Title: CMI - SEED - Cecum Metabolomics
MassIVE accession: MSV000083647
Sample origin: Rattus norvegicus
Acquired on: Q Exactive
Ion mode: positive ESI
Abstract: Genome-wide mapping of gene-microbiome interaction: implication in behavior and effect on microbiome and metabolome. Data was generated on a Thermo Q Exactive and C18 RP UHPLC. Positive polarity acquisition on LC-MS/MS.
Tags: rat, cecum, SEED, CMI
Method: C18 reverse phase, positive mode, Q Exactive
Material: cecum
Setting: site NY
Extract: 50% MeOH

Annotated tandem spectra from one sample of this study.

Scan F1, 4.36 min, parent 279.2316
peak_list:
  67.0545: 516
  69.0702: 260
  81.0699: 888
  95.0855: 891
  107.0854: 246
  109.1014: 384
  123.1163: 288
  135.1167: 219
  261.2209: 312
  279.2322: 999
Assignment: Ion formula C18H31O2+; adduct and structure open.
Fragment ions: 67.0545: C5H7+; 69.0702: C5H9+; 81.0699: C6H9+; 95.0855: C7H11+; 107.0854: C8H11+; 109.1014: C8H13+; 123.1163: C9H15+; 135.1167: C10H15+; 261.2209: C18H29O+ (H2O lost); 279.2322: C18H31O2+ (precursor)

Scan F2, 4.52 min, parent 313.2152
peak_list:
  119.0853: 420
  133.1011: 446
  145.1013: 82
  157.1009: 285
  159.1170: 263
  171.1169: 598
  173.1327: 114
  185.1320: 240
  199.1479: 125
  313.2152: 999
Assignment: Ion formula C21H29O2+; adduct and structure open.
Fragment ions: 119.0853: C9H11+; 133.1011: C10H13+; 145.1013: C11H13+; 157.1009: C12H13+; 159.1170: C12H15+; 171.1169: C13H15+; 173.1327: C13H17+; 185.1320: C14H17+; 199.1479: C15H19+; 313.2152: C21H29O2+ (precursor)

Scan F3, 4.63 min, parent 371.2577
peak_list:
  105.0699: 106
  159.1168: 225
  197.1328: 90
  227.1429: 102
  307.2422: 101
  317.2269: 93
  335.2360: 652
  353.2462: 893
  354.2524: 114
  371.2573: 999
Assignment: Level 3: related to the [M+H-H2O]+ ion of 12-Ketolithocholic acid, CC(CCC(=O)O)C1CCC2C3CCC4CC(O)CCC4(C)C3CC(=O)C12C, with -H2 (-2.0157 Da). Ion formula C24H35O3+. Treat the relationship as a lead only.
Fragment ions: 105.0699: C8H9+; 159.1168: C12H15+; 197.1328: C15H17+; 227.1429: C16H19O+; 307.2422: C23H31+ (CH2O2 + H2O lost); 317.2269: C24H29+ (3 H2O lost); 335.2360: C24H31O+ (2 H2O lost); 353.2462: C24H33O2+ (H2O lost); 371.2573: C24H35O3+ (precursor)

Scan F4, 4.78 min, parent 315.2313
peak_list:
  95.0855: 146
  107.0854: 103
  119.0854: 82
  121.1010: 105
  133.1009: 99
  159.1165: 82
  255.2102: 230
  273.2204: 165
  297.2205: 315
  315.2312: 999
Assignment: Ion formula C21H31O2+; adduct and structure open.
Ranked candidates: 5beta-pregn-11-ene-3,20-dione, CC(=O)C1CCC2C3CCC4CC(=O)CCC4(C)C3C=CC12C as [M+H]+: 0.37; 5beta-dihydrodeoxycorticosterone, CC12CCC(=O)CC1CCC1C2CCC2(C)C(C(=O)CO)CCC12 as [M+H-H2O]+: 0.04; not listed: 0.59
Fragment ions: 95.0855: C7H11+; 107.0854: C8H11+; 119.0854: C9H11+; 121.1010: C9H13+; 133.1009: C10H13+; 159.1165: C12H15+; 255.2102: C19H27+ (C2H4O2 lost); 273.2204: C19H29O+ (C2H2O lost); 297.2205: C21H29O+ (H2O lost); 315.2312: C21H31O2+ (precursor)

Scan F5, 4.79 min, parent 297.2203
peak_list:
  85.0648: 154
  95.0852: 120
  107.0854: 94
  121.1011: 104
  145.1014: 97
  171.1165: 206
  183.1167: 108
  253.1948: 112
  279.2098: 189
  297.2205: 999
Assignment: Ion formula C21H29O+; adduct and structure open. Class: Steroids and steroid derivatives. May be an in-source fragment of F4.
Fragment ions: 85.0648: C5H9O+; 95.0852: C7H11+; 107.0854: C8H11+; 121.1011: C9H13+; 145.1014: C11H13+; 171.1165: C13H15+; 183.1167: C14H15+; 253.1948: C19H25+ (C2H4O lost); 279.2098: C21H27+ (H2O lost); 297.2205: C21H29O+ (precursor)

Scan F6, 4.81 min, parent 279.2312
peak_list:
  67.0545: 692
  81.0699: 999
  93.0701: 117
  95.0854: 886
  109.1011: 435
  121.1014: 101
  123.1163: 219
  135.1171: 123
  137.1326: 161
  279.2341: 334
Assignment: Ion formula C18H31O2+; adduct and structure open.
Fragment ions: 67.0545: C5H7+; 81.0699: C6H9+; 93.0701: C7H9+; 95.0854: C7H11+; 109.1011: C8H13+; 121.1014: C9H13+; 123.1163: C9H15+; 135.1171: C10H15+; 137.1326: C10H17+; 279.2341: C18H31O2+ (precursor)

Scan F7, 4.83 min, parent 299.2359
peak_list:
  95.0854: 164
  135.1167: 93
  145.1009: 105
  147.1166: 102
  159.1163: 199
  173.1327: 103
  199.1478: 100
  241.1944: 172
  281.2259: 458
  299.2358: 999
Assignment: Ion formula C21H31O+; adduct and structure open.
Fragment ions: 95.0854: C7H11+; 135.1167: C10H15+; 145.1009: C11H13+; 147.1166: C11H15+; 159.1163: C12H15+; 173.1327: C13H17+; 199.1478: C15H19+; 241.1944: C18H25+ (C3H6O lost); 281.2259: C21H29+ (H2O lost); 299.2358: C21H31O+ (precursor)

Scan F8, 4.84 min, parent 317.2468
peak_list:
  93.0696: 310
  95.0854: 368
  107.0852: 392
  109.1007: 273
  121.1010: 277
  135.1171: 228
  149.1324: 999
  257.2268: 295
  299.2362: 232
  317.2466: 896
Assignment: Ion formula C21H33O2+; adduct and structure open.
Fragment ions: 93.0696: C7H9+; 95.0854: C7H11+; 107.0852: C8H11+; 109.1007: C8H13+; 121.1010: C9H13+; 135.1171: C10H15+; 149.1324: C11H17+; 257.2268: C19H29+ (C2H4O2 lost); 299.2362: C21H31O+ (H2O lost); 317.2466: C21H33O2+ (precursor)

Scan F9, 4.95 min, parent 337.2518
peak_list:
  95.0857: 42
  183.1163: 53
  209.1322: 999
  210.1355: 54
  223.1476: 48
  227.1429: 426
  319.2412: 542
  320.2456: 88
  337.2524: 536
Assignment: Ion formula probably C24H33O+.
Fragment ions: 95.0857: C7H11+; 183.1163: C14H15+; 209.1322: C16H17+; 223.1476: C17H19+; 227.1429: C16H19O+; 319.2412: C24H31+ (H2O lost); 337.2524: C24H33O+ (precursor)

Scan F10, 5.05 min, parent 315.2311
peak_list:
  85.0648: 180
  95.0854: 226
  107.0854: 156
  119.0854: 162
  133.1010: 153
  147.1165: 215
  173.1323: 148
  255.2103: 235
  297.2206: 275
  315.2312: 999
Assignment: Ion formula C21H31O2+; adduct and structure open.
Fragment ions: 85.0648: C5H9O+; 95.0854: C7H11+; 107.0854: C8H11+; 119.0854: C9H11+; 133.1010: C10H13+; 147.1165: C11H15+; 173.1323: C13H17+; 255.2103: C19H27+ (C2H4O2 lost); 297.2206: C21H29O+ (H2O lost); 315.2312: C21H31O2+ (precursor)

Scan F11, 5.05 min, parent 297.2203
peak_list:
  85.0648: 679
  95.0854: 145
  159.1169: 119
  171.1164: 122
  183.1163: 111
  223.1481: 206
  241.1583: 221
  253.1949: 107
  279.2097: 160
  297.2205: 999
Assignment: Ion formula C21H29O+; adduct and structure open.
Fragment ions: 85.0648: C5H9O+; 95.0854: C7H11+; 159.1169: C12H15+; 171.1164: C13H15+; 183.1163: C14H15+; 223.1481: C17H19+ (C4H10O lost); 241.1583: C17H21O+ (C4H8 lost); 253.1949: C19H25+ (C2H4O lost); 279.2097: C21H27+ (H2O lost); 297.2205: C21H29O+ (precursor)

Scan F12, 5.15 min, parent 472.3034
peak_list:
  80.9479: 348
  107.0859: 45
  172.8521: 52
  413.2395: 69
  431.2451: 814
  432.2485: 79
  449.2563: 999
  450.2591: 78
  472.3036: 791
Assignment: No confident match or formula.

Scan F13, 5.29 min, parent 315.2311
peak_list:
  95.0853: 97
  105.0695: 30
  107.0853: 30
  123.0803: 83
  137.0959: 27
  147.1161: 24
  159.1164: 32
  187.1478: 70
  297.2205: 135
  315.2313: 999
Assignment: C21H31O2+; most likely C21H30O2 as [M+H]+. No structure assigned.
Ranked candidates for C21H30O2 [M+H]+: CC(=O)C1=CCC2C3CCC4CC(O)CCC4(C)C3=CCC12C: 0.16; CCC1=C2CCC3C4CCC(=O)C4(C)CCC3C2(C)CCC1=O: 0.11; not listed: 0.73
Fragment ions: 95.0853: C7H11+; 105.0695: C8H9+; 107.0853: C8H11+; 123.0803: C8H11O+; 137.0959: C9H13O+; 147.1161: C11H15+; 159.1164: C12H15+; 187.1478: C14H19+; 297.2205: C21H29O+ (H2O lost); 315.2313: C21H31O2+ (precursor)

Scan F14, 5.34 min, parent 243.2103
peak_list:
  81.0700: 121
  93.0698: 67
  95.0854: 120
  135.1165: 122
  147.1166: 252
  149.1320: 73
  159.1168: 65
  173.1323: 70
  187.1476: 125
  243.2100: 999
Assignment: Ion formula C18H27+; adduct and structure open.
Fragment ions: 81.0700: C6H9+; 93.0698: C7H9+; 95.0854: C7H11+; 135.1165: C10H15+; 147.1166: C11H15+ (C7H12 lost); 149.1320: C11H17+ (C7H10 lost); 159.1168: C12H15+ (C6H12 lost); 173.1323: C13H17+ (C5H10 lost); 187.1476: C14H19+ (C4H8 lost); 243.2100: C18H27+ (precursor)

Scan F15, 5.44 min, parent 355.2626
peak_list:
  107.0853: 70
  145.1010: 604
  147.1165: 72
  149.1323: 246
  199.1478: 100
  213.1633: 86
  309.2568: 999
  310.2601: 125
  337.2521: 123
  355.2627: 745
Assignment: Ion formula C24H35O2+; adduct and structure open. Possibly formed in the source.
Fragment ions: 107.0853: C8H11+; 145.1010: C11H13+; 147.1165: C11H15+; 149.1323: C11H17+; 199.1478: C15H19+; 213.1633: C16H21+; 309.2568: C23H33+ (CH2O2 lost); 337.2521: C24H33O+ (H2O lost); 355.2627: C24H35O2+ (precursor)

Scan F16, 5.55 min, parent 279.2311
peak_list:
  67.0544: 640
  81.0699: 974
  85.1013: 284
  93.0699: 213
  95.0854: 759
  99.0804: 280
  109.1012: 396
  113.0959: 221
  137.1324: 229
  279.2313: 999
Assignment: Ion formula C18H31O2+; adduct and structure open.
Fragment ions: 67.0544: C5H7+; 81.0699: C6H9+; 85.1013: C6H13+; 93.0699: C7H9+; 95.0854: C7H11+; 99.0804: C6H11O+; 109.1012: C8H13+; 113.0959: C7H13O+; 137.1324: C10H17+; 279.2313: C18H31O2+ (precursor)

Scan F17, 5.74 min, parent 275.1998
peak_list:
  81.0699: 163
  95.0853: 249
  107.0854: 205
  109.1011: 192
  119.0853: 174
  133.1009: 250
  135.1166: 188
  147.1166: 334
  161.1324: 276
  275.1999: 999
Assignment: Ion formula C18H27O2+; adduct and structure open. Class: Fatty Acyls.
Fragment ions: 81.0699: C6H9+; 95.0853: C7H11+; 107.0854: C8H11+; 109.1011: C8H13+; 119.0853: C9H11+; 133.1009: C10H13+; 135.1166: C10H15+; 147.1166: C11H15+; 161.1324: C12H17+; 275.1999: C18H27O2+ (precursor)

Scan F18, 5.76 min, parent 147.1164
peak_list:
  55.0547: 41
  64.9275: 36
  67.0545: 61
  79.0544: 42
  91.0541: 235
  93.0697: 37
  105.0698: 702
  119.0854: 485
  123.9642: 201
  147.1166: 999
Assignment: Ion formula C11H15+; adduct and structure open.
Fragment ions: 55.0547: C4H7+ (C7H8 lost); 67.0545: C5H7+ (C6H8 lost); 79.0544: C6H7+ (C5H8 lost); 91.0541: C7H7+ (C4H8 lost); 93.0697: C7H9+ (C4H6 lost); 105.0698: C8H9+ (C3H6 lost); 119.0854: C9H11+ (C2H4 lost); 147.1166: C11H15+ (precursor)

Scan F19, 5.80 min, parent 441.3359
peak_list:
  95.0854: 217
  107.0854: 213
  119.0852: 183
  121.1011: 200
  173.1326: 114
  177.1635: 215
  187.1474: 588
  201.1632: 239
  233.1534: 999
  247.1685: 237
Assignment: Ion formula C29H45O3+; adduct and structure open.
Fragment ions: 95.0854: C7H11+; 107.0854: C8H11+; 119.0852: C9H11+; 121.1011: C9H13+; 173.1326: C13H17+; 177.1635: C13H21+; 187.1474: C14H19+; 201.1632: C15H21+; 233.1534: C15H21O2+; 247.1685: C16H23O2+

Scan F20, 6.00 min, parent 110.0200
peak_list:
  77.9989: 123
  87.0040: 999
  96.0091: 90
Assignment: Unassigned.

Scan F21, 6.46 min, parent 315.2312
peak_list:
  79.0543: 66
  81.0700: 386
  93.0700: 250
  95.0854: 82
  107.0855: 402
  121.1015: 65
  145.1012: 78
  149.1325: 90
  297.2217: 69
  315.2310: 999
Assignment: C21H31O2+; most likely C21H30O2 as [M+H]+. No structure assigned.
Ranked candidates for C21H30O2 [M+H]+: CC12CCC=CC1=CCC1C2CCC2(C)C(C(=O)CO)CCC12: 0.25; CC12CCC3C4CCCC=C4CCC3C1CCC21CCC(=O)O1: 0.05; CC12CC=CC=C1CCC1C2CCC2(C)C(CC(=O)O)CCC12: 0.03; CC(=O)C1=CC=C2C3CCC4CC(O)CCC4(C)C3CCC12C (in silico): 0.03; not listed: 0.64
Fragment ions: 79.0543: C6H7+; 81.0700: C6H9+; 93.0700: C7H9+; 95.0854: C7H11+; 107.0855: C8H11+; 121.1015: C9H13+; 145.1012: C11H13+; 149.1325: C11H17+; 297.2217: C21H29O+ (H2O lost); 315.2310: C21H31O2+ (precursor)

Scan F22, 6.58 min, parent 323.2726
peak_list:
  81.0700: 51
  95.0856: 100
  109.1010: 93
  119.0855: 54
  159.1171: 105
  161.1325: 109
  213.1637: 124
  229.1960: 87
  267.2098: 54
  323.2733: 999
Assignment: Ion formula C24H35+; adduct and structure open.
Fragment ions: 81.0700: C6H9+; 95.0856: C7H11+; 109.1010: C8H13+; 119.0855: C9H11+; 159.1171: C12H15+; 161.1325: C12H17+; 213.1637: C16H21+; 267.2098: C20H27+ (C4H8 lost); 323.2733: C24H35+ (precursor)

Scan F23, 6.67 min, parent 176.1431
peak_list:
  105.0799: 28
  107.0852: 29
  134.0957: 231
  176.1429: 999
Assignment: Ion formula C12H18N+; adduct and structure open.
Fragment ions: 107.0852: C8H11+ (C4H7N lost); 134.0957: C9H12N+ (C3H6 lost); 176.1429: C12H18N+ (precursor)

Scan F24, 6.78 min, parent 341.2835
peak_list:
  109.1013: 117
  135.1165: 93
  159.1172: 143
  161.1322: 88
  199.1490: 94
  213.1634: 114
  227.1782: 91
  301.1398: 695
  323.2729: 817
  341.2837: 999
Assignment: Ion formula C24H37O+; adduct and structure open.
Ranked candidates: C#CCC(C)C1CCC2C3CC=C4CC(O)CCC4(C)C3CCC12C as [M+H]+: 0.06; CC(CCCO)C1CCC2C3C(=O)CC4CC(O)CCC4(C)C3CCC12C as [M+H-2H2O]+: 0.06; Lithocholic acid, CC(CCC(=O)O)C1CCC2C3CCC4CC(O)CCC4(C)C3CCC12C as [M+H-2H2O]+: 0.05; not listed: 0.83
Fragment ions: 109.1013: C8H13+; 135.1165: C10H15+; 159.1172: C12H15+; 161.1322: C12H17+; 213.1634: C16H21+; 227.1782: C17H23+; 323.2729: C24H35+ (H2O lost); 341.2837: C24H37O+ (precursor)

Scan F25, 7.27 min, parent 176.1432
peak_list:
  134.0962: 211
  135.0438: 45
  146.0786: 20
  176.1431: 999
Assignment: Ion formula C12H18N+; adduct and structure open.
Fragment ions: 134.0962: C9H12N+ (C3H6 lost); 176.1431: C12H18N+ (precursor)

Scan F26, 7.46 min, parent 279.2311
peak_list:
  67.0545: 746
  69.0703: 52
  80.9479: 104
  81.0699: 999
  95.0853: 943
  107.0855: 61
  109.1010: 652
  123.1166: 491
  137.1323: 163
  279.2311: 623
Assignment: Ion formula C18H31O2+; adduct and structure open. Class: Fatty Acyls.
Fragment ions: 67.0545: C5H7+; 69.0703: C5H9+; 81.0699: C6H9+; 95.0853: C7H11+; 107.0855: C8H11+; 109.1010: C8H13+; 123.1166: C9H15+; 137.1323: C10H17+; 279.2311: C18H31O2+ (precursor)

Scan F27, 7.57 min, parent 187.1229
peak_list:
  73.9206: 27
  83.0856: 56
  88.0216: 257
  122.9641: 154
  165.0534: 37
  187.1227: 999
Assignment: Not annotated.

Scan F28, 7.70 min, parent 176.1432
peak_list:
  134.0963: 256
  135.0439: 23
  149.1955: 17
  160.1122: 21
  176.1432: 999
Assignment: Ion formula C12H18N+; adduct and structure open.
Fragment ions: 134.0963: C9H12N+ (C3H6 lost); 160.1122: C11H14N+ (CH4 lost); 176.1432: C12H18N+ (precursor)

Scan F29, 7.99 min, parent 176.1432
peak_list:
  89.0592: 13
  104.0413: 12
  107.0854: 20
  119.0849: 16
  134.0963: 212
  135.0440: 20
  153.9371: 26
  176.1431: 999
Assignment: Ion formula C12H18N+; adduct and structure open.
Fragment ions: 107.0854: C8H11+ (C4H7N lost); 119.0849: C9H11+ (C3H7N lost); 134.0963: C9H12N+ (C3H6 lost); 176.1431: C12H18N+ (precursor)

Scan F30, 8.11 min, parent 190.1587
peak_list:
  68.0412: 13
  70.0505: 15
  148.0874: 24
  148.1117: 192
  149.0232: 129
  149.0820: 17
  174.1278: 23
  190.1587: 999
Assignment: Ion formula C13H20N+; adduct and structure open.
Ranked candidates for C13H19N [M+H]+: 3,3-dimethyl-6-propan-2-yl-1,2-dihydroindole, CC(C)c1ccc2c(c1)NCC2(C)C: 0.04; 2-methyl-8-propan-2-yl-1,2,3,4-tetrahydroquinoline, CC1CCc2cccc(C(C)C)c2N1: 0.04; 3,3-dimethyl-7-propan-2-yl-1,2-dihydroindole, CC(C)c1cccc2c1NCC2(C)C: 0.04; not listed: 0.88
Fragment ions: 148.1117: C10H14N+ (C3H6 lost); 174.1278: C12H16N+ (CH4 lost); 190.1587: C13H20N+ (precursor)
